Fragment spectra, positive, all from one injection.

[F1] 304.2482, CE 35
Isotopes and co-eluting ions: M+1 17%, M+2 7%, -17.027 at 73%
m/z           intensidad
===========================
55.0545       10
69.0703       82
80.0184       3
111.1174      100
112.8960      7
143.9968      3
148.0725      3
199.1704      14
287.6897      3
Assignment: 2,2,4-Trimethyl-1,3-pentadienol diisobutyrate, CC(C)C(=O)OCC(C)(C)C(OC(=O)C(C)C)C(C)C; C16H30O4, [M+NH4]+. No standard was run. Class: Carboxylic acids and derivatives. (p = 0.91). Eluted at 1138 s.
Chance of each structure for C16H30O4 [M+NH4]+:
2,2,4-Trimethyl-1,3-pentadienol diisobutyrate, CC(C)C(=O)OCC(C)(C)C(OC(=O)C(C)C)C(C)C: 0.91
not listed: 0.09
Fragment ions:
55.0545 C4H7+
69.0703 C5H9+
111.1174 C8H15+ (loss of C8H19NO4)
199.1704 C12H23O2+ (loss of C4H11NO2)

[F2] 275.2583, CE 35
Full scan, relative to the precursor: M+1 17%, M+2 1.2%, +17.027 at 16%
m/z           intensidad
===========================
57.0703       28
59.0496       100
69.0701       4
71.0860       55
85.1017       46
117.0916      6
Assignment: Ion C16H35O3+, likely [M+H]+ of C16H34O3; structure open. (p = 0.99). Eluted at 1135 s.
Chance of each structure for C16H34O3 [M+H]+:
1-(1-decoxypropan-2-yloxy)propan-2-ol, CCCCCCCCCCOCC(C)OCC(C)O: 0.11
CC(C)CCCC(C)CCOCC(C)OCC(C)O (in silico): 0.08
not listed: 0.81
Fragment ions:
57.0703 C4H9+
59.0496 C3H7O+
69.0701 C5H9+
71.0860 C5H11+
85.1017 C6H13+ (loss of C10H22O3)
117.0916 C6H13O2+ (loss of C10H22O)

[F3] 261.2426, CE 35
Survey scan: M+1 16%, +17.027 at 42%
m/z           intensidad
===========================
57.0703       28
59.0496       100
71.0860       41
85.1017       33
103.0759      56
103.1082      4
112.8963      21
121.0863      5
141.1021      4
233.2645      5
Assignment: Ion C15H33O3+, likely [M+H]+ of C15H32O3; structure open. Class: Organooxygen compounds. (p = 0.97). Eluted at 1139 s.
Chance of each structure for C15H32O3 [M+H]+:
1-[2-(2-methoxyethoxy)ethoxy]decane, CCCCCCCCCCOCCOCCOC: 0.45
not listed: 0.55
Fragment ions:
57.0703 C4H9+
59.0496 C3H7O+
71.0860 C5H11+ (loss of C10H22O3)
85.1017 C6H13+ (loss of C9H20O3)
103.0759 C5H11O2+ (loss of C10H22O)
121.0863 C5H13O3+ (loss of C10H20)

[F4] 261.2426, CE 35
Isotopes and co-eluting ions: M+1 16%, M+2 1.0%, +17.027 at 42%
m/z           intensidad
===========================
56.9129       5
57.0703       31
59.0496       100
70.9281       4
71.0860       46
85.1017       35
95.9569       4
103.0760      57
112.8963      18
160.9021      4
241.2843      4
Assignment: Ion C15H33O3+, likely [M+H]+ of C15H32O3; structure open. Class: Organooxygen compounds. (p = 0.97). Eluted at 1133 s.
Chance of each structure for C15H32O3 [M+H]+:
1-[2-(2-methoxyethoxy)ethoxy]decane, CCCCCCCCCCOCCOCCOC: 0.45
not listed: 0.55
Fragment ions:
57.0703 C4H9+
59.0496 C3H7O+
71.0860 C5H11+ (loss of C10H22O3)
85.1017 C6H13+ (loss of C9H20O3)
103.0760 C5H11O2+ (loss of C10H22O)

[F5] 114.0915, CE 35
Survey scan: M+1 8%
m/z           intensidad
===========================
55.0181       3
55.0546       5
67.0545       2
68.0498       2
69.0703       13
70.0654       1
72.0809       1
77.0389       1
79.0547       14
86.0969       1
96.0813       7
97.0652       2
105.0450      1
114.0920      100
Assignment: The ion is C6H12NO+. (p = 1.00). Eluted at 1137 s.
Fragment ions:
55.0181 C3H3O+ (loss of C3H9N)
55.0546 C4H7+ (loss of C2H5NO)
67.0545 C5H7+ (loss of CH5NO)
68.0498 C4H6N+ (loss of C2H6O)
69.0703 C5H9+ (loss of CH3NO)
70.0654 C4H8N+ (loss of C2H4O)
72.0809 C4H10N+ (loss of C2H2O)
79.0547 C6H7+ (loss of H2O + NH3)
86.0969 C5H12N+ (loss of CO)
96.0813 C6H10N+ (loss of H2O)
97.0652 C6H9O+ (loss of NH3)
114.0920 C6H12NO+ precursor

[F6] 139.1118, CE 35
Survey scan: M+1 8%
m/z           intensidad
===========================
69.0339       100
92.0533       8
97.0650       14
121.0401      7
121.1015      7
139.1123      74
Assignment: The ion is C9H15O+. (p = 0.99). Eluted at 1139 s.
Fragment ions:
69.0339 C4H5O+ (loss of C5H10)
97.0650 C6H9O+ (loss of C3H6)
121.1015 C9H13+ (loss of H2O)
139.1123 C9H15O+ precursor

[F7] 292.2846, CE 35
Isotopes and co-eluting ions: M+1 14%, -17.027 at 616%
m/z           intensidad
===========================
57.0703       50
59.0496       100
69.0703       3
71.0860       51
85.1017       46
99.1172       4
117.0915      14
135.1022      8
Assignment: Ion C16H38NO3+, likely [M+NH4]+ of C16H34O3; structure open. (p = 0.95). Eluted at 1137 s.
Fragment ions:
57.0703 C4H9+
59.0496 C3H7O+
71.0860 C5H11+
85.1017 C6H13+
117.0915 C6H13O2+ (loss of C10H25NO)
135.1022 C6H15O3+ (loss of C10H23N)

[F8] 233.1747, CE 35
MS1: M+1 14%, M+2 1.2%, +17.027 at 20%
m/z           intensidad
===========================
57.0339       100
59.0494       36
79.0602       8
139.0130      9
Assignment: The ion is C12H25O4+. (p = 0.93). Eluted at 1135 s.
Chance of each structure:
Tetrapropylene glycol, CC(O)COC(C)COC(C)COC(C)CO as [M+H-H2O]+: 0.05
3-[3-(3-prop-2-enoxypropoxy)propoxy]propan-1-ol, C=CCOCCCOCCCOCCCO as [M+H]+: 0.04
CC=COC(C)COCC(C)OCC(C)O as [M+H]+ (in silico): 0.04
not listed: 0.87
Fragment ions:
57.0339 C3H5O+ (loss of C9H20O3)
59.0494 C3H7O+ (loss of C9H18O3)

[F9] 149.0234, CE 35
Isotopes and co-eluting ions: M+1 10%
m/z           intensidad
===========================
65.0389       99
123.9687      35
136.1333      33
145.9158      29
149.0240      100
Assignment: The ion is C8H5O3+. May be an in-source fragment. (p = 0.96). Eluted at 1134 s.
Fragment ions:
65.0389 C5H5+ (loss of C3O3)
149.0240 C8H5O3+ precursor

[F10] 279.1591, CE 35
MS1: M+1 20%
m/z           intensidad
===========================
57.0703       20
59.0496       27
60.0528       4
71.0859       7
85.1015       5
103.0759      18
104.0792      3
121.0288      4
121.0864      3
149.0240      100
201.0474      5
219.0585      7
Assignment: Ion C16H23O4+, likely [M+H]+ of C16H22O4; structure open. Class: Benzene and substituted derivatives. (p = 0.99). Eluted at 1134 s.
Chance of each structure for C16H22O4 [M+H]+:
Dibutyl phthalate, CCCCOC(=O)c1ccccc1C(=O)OCCCC: 0.30
MEHP, CCCCC(CC)COC(=O)c1ccccc1C(=O)O: 0.07
Diisobutyl phthalate, CC(C)COC(=O)c1ccccc1C(=O)OCC(C)C: 0.07
Octyl hydrogen phthalate, CCCCCCCCOC(=O)c1ccccc1C(=O)O: 0.04
not listed: 0.52
Fragment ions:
57.0703 C4H9+
59.0496 C3H7O+
71.0859 C5H11+
85.1015 C6H13+ (loss of C10H10O4)
103.0759 C5H11O2+ (loss of C11H12O2)
149.0240 C8H5O3+ (loss of C8H18O)

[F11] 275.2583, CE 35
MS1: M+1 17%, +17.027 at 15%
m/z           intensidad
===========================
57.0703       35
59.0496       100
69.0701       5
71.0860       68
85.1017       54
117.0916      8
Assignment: Ion C16H35O3+, likely [M+H]+ of C16H34O3; structure open. (p = 0.99). Eluted at 1140 s.
Chance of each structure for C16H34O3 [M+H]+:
1-(1-decoxypropan-2-yloxy)propan-2-ol, CCCCCCCCCCOCC(C)OCC(C)O: 0.11
CC(C)CCCC(C)CCOCC(C)OCC(C)O (in silico): 0.08
not listed: 0.81
Fragment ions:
57.0703 C4H9+
59.0496 C3H7O+
69.0701 C5H9+
71.0860 C5H11+
85.1017 C6H13+ (loss of C10H22O3)
117.0916 C6H13O2+ (loss of C10H22O)

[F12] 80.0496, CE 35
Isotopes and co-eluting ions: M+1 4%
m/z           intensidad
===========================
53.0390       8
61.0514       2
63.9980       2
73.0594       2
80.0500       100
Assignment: The ion is C5H6N+. May be an in-source fragment. (p = 0.95). Eluted at 1136 s.
Fragment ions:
53.0390 C4H5+ (loss of HCN)
80.0500 C5H6N+ precursor

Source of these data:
Organism: Vibrio cholerae
Acquired on: Thermo Fusion Orbitrap
Study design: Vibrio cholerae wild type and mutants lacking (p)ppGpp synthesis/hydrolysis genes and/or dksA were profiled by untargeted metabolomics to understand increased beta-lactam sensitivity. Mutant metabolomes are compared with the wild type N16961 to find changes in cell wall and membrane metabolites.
Strain: N16961 background
Material: bacterial cells
Method: hilic pos
Run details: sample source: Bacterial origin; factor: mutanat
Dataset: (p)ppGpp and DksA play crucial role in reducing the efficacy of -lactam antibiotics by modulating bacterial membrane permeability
